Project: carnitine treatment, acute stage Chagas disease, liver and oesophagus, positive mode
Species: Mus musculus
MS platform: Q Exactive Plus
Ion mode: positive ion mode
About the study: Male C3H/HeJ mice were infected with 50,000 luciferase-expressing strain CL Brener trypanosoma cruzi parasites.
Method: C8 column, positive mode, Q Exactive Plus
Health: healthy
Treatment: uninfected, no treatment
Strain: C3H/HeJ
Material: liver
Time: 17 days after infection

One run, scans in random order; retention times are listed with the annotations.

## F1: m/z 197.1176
LARGE (40-100%)	109.101 [C8H13+ (C3H4O3 lost)]
MEDIUM (10-40%)	69.070 [C5H9+] 127.112
SMALL (0-10%)	67.055 [C5H7+] 71.050 [C4H7O+] 81.070 [C6H9+] 95.049 [C6H7O+] 110.105 179.106 [C11H15O2+ (H2O lost)]
Assignment: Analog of FA 9:2; mass difference +42.0106, +C2H2O. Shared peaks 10, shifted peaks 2. So [M+H]+ of C11H16O3. The formula is firmer than the structure. Observed at 2.4 min.

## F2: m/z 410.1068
LARGE (40-100%)	84.045 [C4H6NO+] 88.022 [C3H6NS+] 130.050 [C5H8NO3+]
MEDIUM (10-40%)	61.011 [C2H5S+] 70.066 [C4H8N+] 72.081 [C4H10N+] 84.081 [C5H10N+] 86.097 [C5H12N+] 129.102 [C6H13N2O+] 172.060 [C7H10NO4+] 191.048 [C6H11N2O3S+] 307.077 [C11H19N2O4S2+]
SMALL (0-10%)	56.050 [C3H6N+] 60.045 74.061 76.022 [C2H6NS+] 76.040 [C2H6NO2+] 102.055 [C4H8NO2+] 110.071 [C5H8N3+] 120.081 [C8H10N+] 131.053 136.025 136.076 174.022 [C6H8NO3S+] 239.051 259.074 [C10H15N2O4S+] 287.069 [C11H15N2O5S+] 335.072 [C12H19N2O5S2+ (C2H5NO2 lost)]
Assignment: Ion C14H24N3O7S2+, likely [M+H]+ of C14H23N3O7S2; structure open. Estimated probability 0.96. Observed at 2.2 min.
Possible structures for C14H23N3O7S2 [M+H]+ (probability): CSCSCC(NC(=O)CCC(NC(C)=O)C(=O)O)C(=O)NCC(=O)O (in silico) 0.21; CSCSCC(NC(=O)C(CCC(=O)O)NC(C)=O)C(=O)NCC(=O)O 0.08; something else 0.71

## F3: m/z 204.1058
LARGE (40-100%)	58.996 [C2H3S+] 60.045 [C2H6NO+] 81.070 [C6H9+] 100.112 [C6H14N+] 187.079 [C9H15O2S+ (NH3 lost)] 204.105 [C9H18NO2S+ (precursor)]
MEDIUM (10-40%)	55.055 [C4H7+] 73.011 [C3H5S+] 76.022 [C2H6NS+] 83.086 [C6H11+] 86.097 [C5H12N+] 86.990 [C3H3OS+] 105.001 [C3H5O2S+ (C6H13N lost)] 115.058 [C6H11S+ (C3H7NO2 lost)] 158.100 [C8H16NS+ (CH2O2 lost)]
SMALL (0-10%)	55.019 [C3H3O+] 57.070 [C4H9+] 61.011 [C2H5S+] 69.070 [C5H9+] 74.006 79.055 [C6H7+] 84.045 [C4H6NO+] 85.011 88.022 [C3H6NS+] 88.040 [C3H6NO2+] 101.116 112.112 [C7H14N+ (C2H4O2S lost)] 116.053 [C5H10NS+ (C4H8O2 lost)] 118.065 126.055 [C6H8NO2+ (C3H10S lost)] 138.055 141.073 [C8H13S+ (CH5NO2 lost)] 146.060 158.117 [C8H16NO2+ (CH2S lost)] 188.069 188.084
Assignment: Ion C9H18NO2S+, likely [M+H]+ of C9H17NO2S; structure open. Estimated probability 0.98. Observed at 2.4 min.
Possible structures for C9H17NO2S [M+H]+ (probability): 2-pentyl-1,3-thiazolidine-4-carboxylic acid, CCCCCC1NC(C(=O)O)CS1 0.27; 2-pentan-2-yl-1,3-thiazolidine-4-carboxylic acid, CCCC(C)C1NC(C(=O)O)CS1 0.12; CC(C)CCC1NC(C(=O)O)CS1 (in silico) 0.04; CCC(C)CC1NC(C(=O)O)CS1 (in silico) 0.03; something else 0.54

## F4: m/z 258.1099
LARGE (40-100%)	104.107 [C5H14NO+]
MEDIUM (10-40%)	86.097 [C5H12N+] 125.000 [C4H6KO2+] 258.110 [C10H21KNO4+ (precursor)]
SMALL (0-10%)	60.081 [C3H10N+] 70.066 [C4H8N+] 72.081 84.045 [C4H6NO+] 84.081 [C5H10N+] 98.984 [C2H4KO2+] 105.111 127.050 140.068 184.073 [C7H15KNO2+ (C3H6O2 lost)] 234.951 256.263
Assignment: Ion C10H21KNO4+; neutral C10H21NO4, RDBE 1; structure open. Observed at 0.7 min.

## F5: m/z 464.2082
LARGE (40-100%)	76.022 [C2H6NS+] 139.112 [C9H15O+] 162.022 179.048 [C5H11N2O3S+] 308.090 [C10H18N3O6S+]
MEDIUM (10-40%)	58.996 70.066 83.050 [C5H7O+] 84.045 [C4H6NO+] 84.081 [C5H10N+] 86.097 [C5H12N+] 93.070 116.017 [C4H6NOS+] 120.081 130.050 [C5H8NO3+] 144.011 177.032 233.059 [C8H13N2O4S+] 309.093
SMALL (0-10%)	55.055 67.055 69.070 72.081 79.055 85.040 86.990 95.086 110.071 129.102 131.045 140.115 142.032 180.052 196.115 [C11H18NS+] 245.058 299.141
Assignment: [M+H]+ of C19H33N3O8S. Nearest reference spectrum 4-hydroxynonenal glutathione, CCCCCC(O)C(CC=O)SCC(NC(=O)CCC(N)C(=O)O)C(=O)NCC(=O)O; the fit is partial, so an isomer is as likely. Observed at 2.3 min.

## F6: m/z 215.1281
LARGE (40-100%)	109.101 [C8H13+] 127.112 [C8H15O+ (C3H4O3 lost)]
MEDIUM (10-40%)	197.117 [C11H17O3+ (H2O lost)]
SMALL (0-10%)	67.055 [C5H7+] 69.070 [C5H9+] 70.066 71.050 [C4H7O+] 81.070 [C6H9+] 95.086 [C7H11+] 110.105 126.091 128.115 133.101 [C10H13+ (CH6O4 lost)] 155.106 [C9H15O2+ (C2H4O2 lost)] 161.096 [C11H13O+ (3 H2O lost)] 173.117 [C9H17O3+ (C2H2O lost)] 179.106 198.112 199.045
Assignment: Ion C11H19O4+, likely [M+H]+ of C11H18O4; structure open. Estimated probability 0.95. Observed at 2.4 min.

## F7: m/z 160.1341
LARGE (40-100%)	114.128 [C7H16N+ (CH2O2 lost)]
MEDIUM (10-40%)	69.070 [C5H9+ (C3H9NO2 lost)] 72.081 [C4H10N+ (C4H8O2 lost)] 86.097 [C5H12N+ (C3H6O2 lost)] 114.092 [C6H12NO+ (C2H6O lost)] 118.065
SMALL (0-10%)	55.055 [C4H7+] 55.935 56.965 57.071 60.082 71.050 72.045 [C3H6NO+ (C5H12O lost)] 72.938 84.045 [C4H6NO+ (C4H12O lost)] 85.029 [C4H5O2+ (C4H13N lost)] 91.055 95.016 97.101 98.060 103.039 105.070 113.964 114.055 115.131 116.071 117.070 117.959 128.951 132.081 135.945 137.987 141.018 144.066 146.961 160.133 [C8H18NO2+ (precursor)]
Assignment: The ion is C8H18NO2+. Estimated probability 1.00. Observed at 2.2 min.

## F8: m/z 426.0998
LARGE (40-100%)	76.022 [C2H6NS+] 84.045 [C4H6NO+] 162.022 [C5H8NO3S+] 179.048 [C5H11N2O3S+] 189.032 308.090 [C10H18N3O6S+]
MEDIUM (10-40%)	58.996 [C2H3S+] 70.066 [C4H8N+] 71.013 [C3H3O2+] 74.990 [C2H3OS+] 77.006 [C2H5OS+] 85.011 [C4H5S+] 86.006 [C3H4NS+] 102.037 [C4H8NS+] 102.055 [C4H8NO2+] 116.017 [C4H6NOS+] 119.016 [C4H7O2S+] 130.050 [C5H8NO3+] 136.062 [C4H10NO4+] 142.032 [C6H8NOS+] 143.027 [C5H7N2OS+] 144.011 [C5H6NO2S+] 146.027 [C5H8NO2S+] 156.065 [C7H10NO3+] 205.064 [C7H13N2O3S+] 233.058 [C8H13N2O4S+] 249.054 [C8H13N2O5S+] 297.057 [C9H17N2O5S2+]
SMALL (0-10%)	75.027 [C3H7S+] 97.029 [C5H5O2+] 144.065 [C6H10NO3+] 170.027 [C7H8NO2S+] 245.060 [C9H13N2O4S+] 334.105 [C12H20N3O6S+ (C2H4O2S lost)] 351.067 [C12H19N2O6S2+ (C2H5NO2 lost)] 426.099 [C14H24N3O8S2+ (precursor)]
Assignment: Ion C14H24N3O8S2+, likely [M+H]+ of C14H23N3O8S2; structure open. Estimated probability 0.91. Observed at 1.4 min.
Possible structures for C14H23N3O8S2 [M+H]+ (probability): CSC(CC(=O)O)SCC(NC(=O)CCC(N)C(=O)O)C(=O)NCC(=O)O (in silico) 0.22; something else 0.78

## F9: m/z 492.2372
LARGE (40-100%)	57.071 [C4H9+] 71.086 [C5H11+] 363.194 [C16H31N2O5S+]
MEDIUM (10-40%)	55.019 [C3H3O+] 84.045 [C4H6NO+] 85.011 [C4H5S+] 113.006 [C5H5OS+] 113.133 [C8H17+] 116.017 [C4H6NOS+] 129.066 [C5H9N2O2+] 130.032 [C5H8NOS+] 144.011 [C5H6NO2S+] 148.042 [C5H10NO2S+] 216.032 234.042 [C8H12NO5S+] 260.167 [C13H26NO2S+] 346.167 364.197 417.204 [C19H33N2O6S+ (C2H5NO2 lost)]
SMALL (0-10%)	58.074 69.070 72.089 76.022 [C2H6NS+] 83.061 [C4H7N2+] 87.027 88.022 102.037 [C4H8NS+] 105.001 [C3H5O2S+] 130.049 217.125 [C11H21O2S+] 233.058 261.170 347.170 418.208 492.235 [C21H38N3O8S+ (precursor)]
Assignment: Ion C21H38N3O8S+, likely [M+H]+ of C21H37N3O8S; structure open. Estimated probability 0.96. Observed at 2.6 min.
Possible structures for C21H37N3O8S [M+H]+ (probability): CCCCC(CC)COC(=O)CCSCC(NC(=O)CCC(N)C(=O)O)C(=O)NCC(=O)O (in silico) 0.13; CCCCCCCCOC(=O)CCSCC(NC(=O)CCC(N)C(=O)O)C(=O)NCC(=O)O (in silico) 0.04; something else 0.83

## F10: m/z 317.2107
LARGE (40-100%)	81.070 [C6H9+] 95.086 [C7H11+] 299.200 [C20H27O2+ (H2O lost)] 317.210 [C20H29O3+ (precursor)]
MEDIUM (10-40%)	55.055 [C4H7+] 67.055 [C5H7+] 69.070 [C5H9+] 79.055 [C6H7+] 87.044 [C4H7O2+] 91.055 [C7H7+] 93.070 [C7H9+] 95.049 [C6H7O+] 105.070 [C8H9+] 107.086 [C8H11+] 109.065 [C7H9O+] 109.101 [C8H13+] 117.070 [C9H9+] 119.086 [C9H11+] 121.101 [C9H13+] 129.070 [C10H9+] 131.086 [C10H11+] 133.101 [C10H13+] 142.005 143.086 [C11H11+] 145.101 [C11H13+] 157.101 [C12H13+] 169.101 [C13H13+] 183.116 [C14H15+] 187.148 [C14H19+] 189.972 241.091 253.195 [C19H25+ (CH2O2 + H2O lost)] 256.115 271.204 298.125 300.200
Assignment: The ion is C20H29O3+. Estimated probability 1.00. Observed at 2.5 min.

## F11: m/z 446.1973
LARGE (40-100%)	76.022 [C2H6NS+] 139.112 [C9H15O+] 162.022 [C5H8NO3S+] 179.048 [C5H11N2O3S+] 271.059 308.090 [C10H18N3O6S+]
MEDIUM (10-40%)	58.996 [C2H3S+] 70.066 83.050 [C5H7O+] 84.045 [C4H6NO+] 86.097 116.017 [C4H6NOS+] 130.050 [C5H8NO3+] 142.032 [C6H8NOS+] 144.011 [C5H6NO2S+] 233.059 [C8H13N2O4S+]
SMALL (0-10%)	55.055 67.055 [C5H7+] 69.034 [C4H5O+] 69.070 [C5H9+] 72.081 79.055 [C6H7+] 84.081 86.990 [C3H3OS+] 93.070 95.086 [C7H11+] 120.081 129.102 140.115 170.027 [C7H8NO2S+] 180.052 245.059 [C9H13N2O4S+] 272.063 291.063 309.094
Assignment: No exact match. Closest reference: a known compound, CC(C)=CCCC(C)=CCNC(CCC(=O)NC(CS)C(=O)NCC(=O)O)C(=O)O ([M+H]+ 444.2163), shifted by +1.9793 (+O -CH2). (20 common, 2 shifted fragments) Likely C19H31N3O7S, observed as [M+H]+. The formula is firmer than the structure. Observed at 2.3 min.

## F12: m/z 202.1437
LARGE (40-100%)	57.071 [C4H9+] 76.040 [C2H6NO2+]
MEDIUM (10-40%)	60.045 [C2H6NO+] 127.112 [C8H15O+ (C2H5NO2 lost)]
SMALL (0-10%)	58.074 67.055 [C5H7+] 81.070 84.045 86.097 109.101 [C8H13+ (C2H7NO3 lost)] 126.055 138.055
Assignment: Ion C10H20NO3+, likely [M+H]+ of C10H19NO3; structure open. Estimated probability 0.98. Observed at 2.6 min.
Possible structures for C10H19NO3 [M+H]+ (probability): Capryloylglycine, CCCCCCCC(=O)NCC(=O)O 0.30; something else 0.70

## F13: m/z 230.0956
LARGE (40-100%)	70.066 [C4H8N+] 127.032 [C5H7N2S+] 186.106 [C8H16N3S+ (CO2 lost)]
MEDIUM (10-40%)	60.081 [C3H10N+] 69.058 84.081 [C5H10N+] 85.029 [C4H5O2+] 86.097 [C5H12N+] 116.071 [C5H10NO2+] 142.086 [C7H12NO2+ (C2H4N2S lost)] 156.040 228.122 230.097 [C9H16N3O2S+ (precursor)]
SMALL (0-10%)	58.066 [C3H8N+] 67.055 [C5H7+] 68.050 [C4H6N+] 69.034 [C4H5O+] 69.070 [C5H9+] 72.081 [C4H10N+] 81.034 [C5H5O+] 96.081 [C6H10N+] 97.029 [C5H5O2+] 98.097 [C6H12N+] 100.022 [C4H6NS+] 100.076 [C5H10NO+] 113.035 [C4H5N2O2+] 114.055 [C5H8NO2+] 118.086 [C5H12NO2+] 124.076 [C7H10NO+] 126.091 [C7H12NO+] 128.036 172.952 187.109 188.067 214.143 228.232
Assignment: The ion is C9H16N3O2S+. Estimated probability 0.97. Observed at 0.5 min.

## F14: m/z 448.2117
LARGE (40-100%)	301.157 [C14H25N2O3S+]
MEDIUM (10-40%)	58.996 [C2H3S+] 67.055 [C5H7+] 76.022 [C2H6NS+] 81.070 [C6H9+] 84.045 [C4H6NO+] 116.017 [C4H6NOS+] 162.022 [C5H8NO3S+] 179.048 [C5H11N2O3S+] 198.131 [C11H20NS+] 216.141 [C11H22NOS+] 271.059 [C7H15N2O7S+] 302.162
SMALL (0-10%)	55.055 [C4H7+] 56.050 [C3H6N+] 69.070 [C5H9+] 79.055 86.006 [C3H4NS+] 86.990 [C3H3OS+] 87.027 [C4H7S+] 95.086 [C7H11+] 97.101 102.055 [C4H8NO2+] 123.117 [C9H15+] 130.050 [C5H8NO3+] 140.143 [C9H18N+] 144.011 [C5H6NO2S+] 172.115 198.149 [C11H20NO2+] 199.115 [C11H19OS+] 258.115 [C12H20NO3S+] 355.168 [C17H27N2O4S+ (C2H7NO3 lost)] 373.178 [C17H29N2O5S+ (C2H5NO2 lost)] 448.210 [C19H34N3O7S+ (precursor)]
Assignment: Ion C19H34N3O7S+, likely [M+H]+ of C19H33N3O7S; structure open. Estimated probability 0.90. Observed at 2.4 min.
Possible structures for C19H33N3O7S [M+H]+ (probability): CCCCCCC(CC=O)SCC(NC(=O)CCC(N)C(=O)O)C(=O)NCC(=O)O 0.42; CCCCCCCC(C=O)SCC(NC(=O)CCC(N)C(=O)O)C(=O)NCC(=O)O (in silico) 0.04; something else 0.54

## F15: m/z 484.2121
LARGE (40-100%)	76.022 [C2H6NS+] 84.045 [C4H6NO+] 162.022 [C5H8NO3S+] 179.048 308.090 [C10H18N3O6S+]
MEDIUM (10-40%)	58.996 [C2H3S+] 67.055 [C5H7+] 70.066 [C4H8N+] 79.055 [C6H7+] 81.034 [C5H5O+] 81.070 [C6H9+] 84.081 [C5H10N+] 86.097 [C5H12N+] 91.055 [C7H7+] 93.070 [C7H9+] 110.072 [C5H8N3+] 116.017 [C4H6NOS+] 117.070 [C9H9+] 130.050 [C5H8NO3+] 142.032 [C6H8NOS+] 144.011 [C5H6NO2S+] 196.043 206.118 233.059 234.094 252.105 337.121 355.131
SMALL (0-10%)	72.081 [C4H10N+] 107.086 [C8H11+] 120.081 [C8H10N+] 129.102 131.086 [C10H11+] 218.117 236.110 357.146
Assignment: Tentative: *NC(CCC(=O)NC(CS)C(=O)NCC(=O)O)C(=O)O with * = one 12:3 acyl chain (C22H33N3O7S, [M+H]+). Observed at 2.4 min.

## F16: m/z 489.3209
LARGE (40-100%)	67.055 [C5H7+] 81.070 [C6H9+] 91.054 [C7H7+] 93.070 [C7H9+] 95.086 [C7H11+] 105.070 [C8H9+] 107.086 [C8H11+] 109.101 [C8H13+] 119.086 [C9H11+] 121.101 [C9H13+] 131.085 [C10H11+] 133.101 [C10H13+] 145.101 [C11H13+] 147.117 [C11H15+] 157.101 [C12H13+] 159.117 [C12H15+] 161.132 [C12H17+] 171.117 [C13H15+] 173.132 [C13H17+] 175.148 [C13H19+] 185.132 [C14H17+] 187.148 [C14H19+] 199.148 [C15H19+] 341.188 489.318 [C29H45O6+ (precursor)]
MEDIUM (10-40%)	55.055 [C4H7+] 69.070 [C5H9+] 79.055 [C6H7+] 135.117 [C10H15+] 143.085 [C11H11+] 184.073 [C9H12O4+•] 189.127 [C13H17O+] 191.143 [C13H19O+] 201.164 [C15H21+] 245.153 [C16H21O2+] 471.309 [C29H43O5+ (H2O lost)]
Assignment: Precursor ion composition C29H45O6+; no structure assigned. Observed at 2.6 min.
